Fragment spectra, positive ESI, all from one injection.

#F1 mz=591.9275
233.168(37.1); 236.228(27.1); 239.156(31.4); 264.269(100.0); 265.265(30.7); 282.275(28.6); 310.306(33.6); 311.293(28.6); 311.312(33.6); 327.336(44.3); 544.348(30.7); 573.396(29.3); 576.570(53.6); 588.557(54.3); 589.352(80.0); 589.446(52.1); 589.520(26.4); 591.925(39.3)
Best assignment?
No annotation. tR 9.5 min.

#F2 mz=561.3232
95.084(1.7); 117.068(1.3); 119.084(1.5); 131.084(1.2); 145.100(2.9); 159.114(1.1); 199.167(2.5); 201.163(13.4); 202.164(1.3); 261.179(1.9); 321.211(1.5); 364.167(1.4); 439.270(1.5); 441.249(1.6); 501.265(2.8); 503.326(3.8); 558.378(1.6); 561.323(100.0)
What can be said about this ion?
C26H50NaO11+; most likely C26H50O11 as [M+Na]+. No structure assigned. (p = 0.90). tR 5.7 min.
Peak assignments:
95.084 C7H11+
117.068 C9H9+
119.084 C9H11+
131.084 C10H11+
145.100 C11H13+
199.167 C12H23O2+
201.163 C15H21+
261.179 C15H26NaO2+
501.265 C23H42NaO10+ loss of C3H8O
561.323 C26H50NaO11+ precursor
Chance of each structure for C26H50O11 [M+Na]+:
47% CCCCCCCCCC(=O)OCCOCCOCCOCCOCCOCCOCCOCC(=O)O
53% something else

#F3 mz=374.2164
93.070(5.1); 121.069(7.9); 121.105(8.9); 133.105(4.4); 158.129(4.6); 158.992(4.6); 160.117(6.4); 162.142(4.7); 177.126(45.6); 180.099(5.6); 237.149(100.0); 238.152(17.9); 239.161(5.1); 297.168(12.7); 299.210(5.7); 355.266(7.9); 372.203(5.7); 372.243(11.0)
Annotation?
Ion formula C18H32NO7+; adduct and structure open. (p = 0.93). tR 4.6 min.
Peak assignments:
93.070 C7H9+
158.992 C5H3O6+
177.126 C12H17O+
237.149 C17H19N+•
239.161 C14H23O3+
297.168 C16H25O5+ loss of C2H7NO2

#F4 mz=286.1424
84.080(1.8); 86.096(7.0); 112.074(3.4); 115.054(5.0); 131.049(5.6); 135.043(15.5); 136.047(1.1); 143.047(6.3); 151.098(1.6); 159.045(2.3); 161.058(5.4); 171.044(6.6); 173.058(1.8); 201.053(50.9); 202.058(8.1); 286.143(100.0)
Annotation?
Level 2: Piperine | C17H19NO3 | [M+H]+ | O=C(C=CC=Cc1ccc2c(c1)OCO2)N1CCCCC1 Regioisomers cannot be ruled out by MS2. Belongs to Alkaloids and derivatives. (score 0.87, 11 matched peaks). tR 5.0 min.
Peak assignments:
84.080 C5H10N+ tetrahydropyridinium (piperidine type)
86.096 C5H12N+
112.074 C6H10NO+
115.054 C9H7+
135.043 C8H7O2+
143.047 C10H7O+
173.058 C11H9O2+
201.053 C12H9O3+ loss of C5H11N
286.143 C17H20NO3+ precursor

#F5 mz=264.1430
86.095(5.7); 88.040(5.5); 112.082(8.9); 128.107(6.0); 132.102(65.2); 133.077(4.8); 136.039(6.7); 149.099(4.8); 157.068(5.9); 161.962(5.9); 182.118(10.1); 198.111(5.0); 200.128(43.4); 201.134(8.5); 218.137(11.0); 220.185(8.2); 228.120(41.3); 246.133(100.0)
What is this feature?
C11H22NO6+; most likely C11H21NO6 as [M+H]+. No structure assigned. (p = 0.93). tR 0.5 min.
Peak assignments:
86.095 C5H12N+
88.040 C3H6NO2+
128.107 C7H14NO+
132.102 C6H14NO2+
136.039 C7H6NO2+
198.111 C10H16NO3+ loss of CH6O3
218.137 C10H20NO4+ loss of CH2O2
228.120 C11H18NO4+ loss of 2 H2O
246.133 C11H20NO5+ loss of H2O
Chance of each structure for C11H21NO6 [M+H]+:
19% CC(C)CC(NCC(=O)C(O)C(O)CO)C(=O)O
11% CC(C)CC(NCC1(O)OCC(O)C1O)C(=O)O (in silico)
4% CCC(C)C(NCC(=O)C(O)C(O)CO)C(=O)O
66% something else

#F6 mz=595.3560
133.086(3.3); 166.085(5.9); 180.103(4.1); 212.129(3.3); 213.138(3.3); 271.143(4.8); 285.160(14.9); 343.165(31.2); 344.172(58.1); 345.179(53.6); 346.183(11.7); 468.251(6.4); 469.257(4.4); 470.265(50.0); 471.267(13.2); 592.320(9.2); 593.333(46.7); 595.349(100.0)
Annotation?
Not annotated. tR 3.9 min.

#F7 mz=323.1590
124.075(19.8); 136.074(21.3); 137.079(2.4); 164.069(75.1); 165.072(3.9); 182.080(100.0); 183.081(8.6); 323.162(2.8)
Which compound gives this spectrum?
Ion formula probably C16H23N2O5+. (p = 0.51). tR 2.9 min.
Peak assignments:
124.075 C7H10NO+
136.074 C8H10NO+
164.069 C9H10NO2+
182.080 C9H12NO3+

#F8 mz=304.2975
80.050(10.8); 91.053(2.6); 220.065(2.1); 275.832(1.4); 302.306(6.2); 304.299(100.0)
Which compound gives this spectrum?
Ion formula C21H38N+; adduct and structure open. Class: Pyridines and derivatives. (p = 0.92). tR 10.1 min.
Peak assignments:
80.050 C5H6N+
91.053 C7H7+
304.299 C21H38N+ precursor

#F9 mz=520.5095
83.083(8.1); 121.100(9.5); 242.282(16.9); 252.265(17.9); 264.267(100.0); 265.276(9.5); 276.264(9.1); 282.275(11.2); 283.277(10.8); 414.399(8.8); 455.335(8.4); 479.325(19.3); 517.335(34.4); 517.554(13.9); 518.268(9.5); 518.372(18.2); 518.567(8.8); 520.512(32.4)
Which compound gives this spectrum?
Ion formula probably C34H66NO2+. Class: Sphingolipids. (p = 0.89). tR 9.9 min.
Peak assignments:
121.100 C9H13+
242.282 C16H36N+
252.265 C17H34N+
264.267 C18H34N+

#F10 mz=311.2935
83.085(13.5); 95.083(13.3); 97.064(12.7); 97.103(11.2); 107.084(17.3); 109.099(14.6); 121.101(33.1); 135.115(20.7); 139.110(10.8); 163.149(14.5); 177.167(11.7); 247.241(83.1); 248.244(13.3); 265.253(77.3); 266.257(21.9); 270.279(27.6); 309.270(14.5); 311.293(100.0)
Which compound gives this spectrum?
C20H39O2+; most likely C20H38O2 as [M+H]+. No structure assigned. Class: Fatty Acyls. (p = 0.96). tR 7.6 min.
Peak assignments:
83.085 C6H11+
97.064 C6H9O+
107.084 C8H11+
121.101 C9H13+
135.115 C10H15+
139.110 C9H15O+
247.241 C18H31+ loss of C2H8O2
265.253 C18H33O+ loss of C2H6O
311.293 C20H39O2+ precursor

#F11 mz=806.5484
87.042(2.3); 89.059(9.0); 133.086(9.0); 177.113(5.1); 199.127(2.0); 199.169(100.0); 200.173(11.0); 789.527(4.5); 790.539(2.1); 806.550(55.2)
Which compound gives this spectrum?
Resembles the [M+NH4]+ spectrum of *OCC(COP(=O)(O)OCC(CO)O*)O* with * = 3 chains, 42:2 in total (m/z 890.6481); the precursor differs by -C6H12. Formula C42H77O11P, [M+NH4]+. Likely change: C6H12 fewer (shorter chain). The scaffold is a hypothesis. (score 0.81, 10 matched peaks). tR 5.7 min.
Peak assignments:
199.169 C12H23O2+
806.550 C42H81NO11P+ precursor

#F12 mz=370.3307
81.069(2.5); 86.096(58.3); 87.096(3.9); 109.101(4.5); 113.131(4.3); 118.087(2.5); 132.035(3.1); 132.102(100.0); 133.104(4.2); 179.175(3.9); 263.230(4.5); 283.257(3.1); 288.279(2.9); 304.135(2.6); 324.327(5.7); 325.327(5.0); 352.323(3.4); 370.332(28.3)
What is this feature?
C22H44NO3+; most likely C22H43NO3 as [M+H]+. No structure assigned. Class: Carboxylic acids and derivatives. (p = 0.95). tR 7.5 min.
Peak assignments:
86.096 C5H12N+
109.101 C8H13+
113.131 C8H17+
132.102 C6H14NO2+
370.332 C22H44NO3+ precursor
Chance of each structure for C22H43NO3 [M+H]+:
38% Leu-C16:0, CCCCCCCCCCCCCCCC(=O)NC(CC(C)C)C(=O)O
15% N-Palmitoyl isoleucine, CCCCCCCCCCCCCCCC(=O)NC(C(=O)O)C(C)CC
47% something else

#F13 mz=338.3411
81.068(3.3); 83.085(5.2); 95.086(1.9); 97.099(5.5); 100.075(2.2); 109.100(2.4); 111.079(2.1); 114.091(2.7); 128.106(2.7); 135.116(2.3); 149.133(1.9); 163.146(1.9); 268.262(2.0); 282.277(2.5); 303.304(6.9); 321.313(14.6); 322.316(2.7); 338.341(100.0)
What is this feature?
FA 22:1 amide, C22H43NO, [M+H]+ (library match). The chain is known only by its carbons and double bonds. tR 8.4 min.
Peak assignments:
81.068 C6H9+
83.085 C6H11+
95.086 C7H11+
97.099 C7H13+
100.075 C5H10NO+
109.100 C8H13+
111.079 C7H11O+
114.091 C6H12NO+
128.106 C7H14NO+
135.116 C10H15+
163.146 C12H19+
268.262 C17H34NO+ loss of C5H10
282.277 C18H36NO+ loss of C4H8
303.304 C22H39+ loss of H2O + NH3
321.313 C22H41O+ loss of NH3
338.341 C22H44NO+ precursor

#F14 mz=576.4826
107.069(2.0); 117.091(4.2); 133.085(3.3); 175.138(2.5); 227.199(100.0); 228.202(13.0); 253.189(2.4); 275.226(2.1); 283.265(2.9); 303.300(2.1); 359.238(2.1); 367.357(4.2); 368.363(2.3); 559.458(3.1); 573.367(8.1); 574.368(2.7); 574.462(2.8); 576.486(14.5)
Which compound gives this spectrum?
Ion formula C32H66NO7+; adduct and structure open. This ion alone may not settle the call. (p = 0.92). tR 9.2 min.
Peak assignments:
117.091 C6H13O2+
227.199 C14H27O2+
367.357 C24H47O2+

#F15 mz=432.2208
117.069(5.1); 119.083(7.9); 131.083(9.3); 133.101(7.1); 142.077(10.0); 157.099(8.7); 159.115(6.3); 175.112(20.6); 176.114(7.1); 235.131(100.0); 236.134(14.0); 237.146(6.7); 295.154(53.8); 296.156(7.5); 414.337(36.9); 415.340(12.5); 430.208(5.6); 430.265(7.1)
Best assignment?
Ion formula C20H34NO9+; adduct and structure open. (p = 1.00). tR 4.3 min.
Peak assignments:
117.069 C9H9+
133.101 C10H13+
142.077 C11H10+•
159.115 C12H15+
175.112 C12H15O+
235.131 C14H19O3+
237.146 C14H21O3+
295.154 C19H21NO2+•

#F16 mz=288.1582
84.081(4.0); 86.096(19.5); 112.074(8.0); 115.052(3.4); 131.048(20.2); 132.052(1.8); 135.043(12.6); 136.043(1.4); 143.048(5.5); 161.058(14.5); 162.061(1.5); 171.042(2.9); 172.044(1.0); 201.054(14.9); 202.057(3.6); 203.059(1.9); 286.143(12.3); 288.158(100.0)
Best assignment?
C17H22NO3+; most likely C17H21NO3 as [M+H]+. No structure assigned. (p = 0.99). tR 5.0 min.
Peak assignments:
84.081 C5H10N+
86.096 C5H12N+
112.074 C6H10NO+
115.052 C9H7+
131.048 C9H7O+
135.043 C8H7O2+
143.048 C10H7O+
161.058 C10H9O2+
171.042 C11H7O2+
201.054 C12H9O3+ loss of C5H13N
288.158 C17H22NO3+ precursor
Chance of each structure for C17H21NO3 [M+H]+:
15% 5-(1,3-benzodioxol-5-yl)-1-piperidin-1-ylpent-4-en-1-one, O=C(CCC=Cc1ccc2c(c1)OCO2)N1CCCCC1 (in silico)
85% something else

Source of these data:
Organism: Homo sapiens
Instrument: maXis impact HD
Material: stool (fecal swab)
Method: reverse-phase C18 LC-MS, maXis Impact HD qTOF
Extract: 90% ethanol-water
Study: American Gut Phase 1 - Metabolomics
Keywords: human, stool, fecal, metabolome
MassIVE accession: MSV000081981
